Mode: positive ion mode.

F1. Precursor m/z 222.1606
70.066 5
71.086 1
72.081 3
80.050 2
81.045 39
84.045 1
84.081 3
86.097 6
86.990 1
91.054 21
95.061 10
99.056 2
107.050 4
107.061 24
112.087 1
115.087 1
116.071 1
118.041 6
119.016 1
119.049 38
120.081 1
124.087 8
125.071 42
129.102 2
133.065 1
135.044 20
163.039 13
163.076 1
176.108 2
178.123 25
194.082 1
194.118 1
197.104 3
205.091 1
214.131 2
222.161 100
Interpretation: Ion formula C12H20N3O+; adduct and structure open. Another ion of the same compound would help confirm this. (p = 0.96). tR 7.3 min.
Peaks: m/z 70.066 C4H8N+; m/z 72.081 C4H10N+; m/z 80.050 C5H6N+; m/z 81.045 C4H5N2+; m/z 84.081 C5H10N+; m/z 86.097 C5H12N+; m/z 91.054 C7H7+; m/z 95.061 C5H7N2+; m/z 107.050 C7H7O+; m/z 107.061 C6H7N2+; m/z 118.041 C8H6O+•; m/z 119.049 C8H7O+; m/z 124.087 C6H10N3+ loss of C6H10O; m/z 125.071 C6H9N2O+ loss of C6H11N; m/z 178.123 C11H16NO+ loss of CH4N2; m/z 222.161 C12H20N3O+ (precursor)

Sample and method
Species: Solanum lycopersicum
Instrument: Q Exactive
Run details: method: Scherzo column, positive ESI, Q Exactive; material: Skin; extract: methanol-water (1:1)
Project: Tomato Endophyte Positive Mode
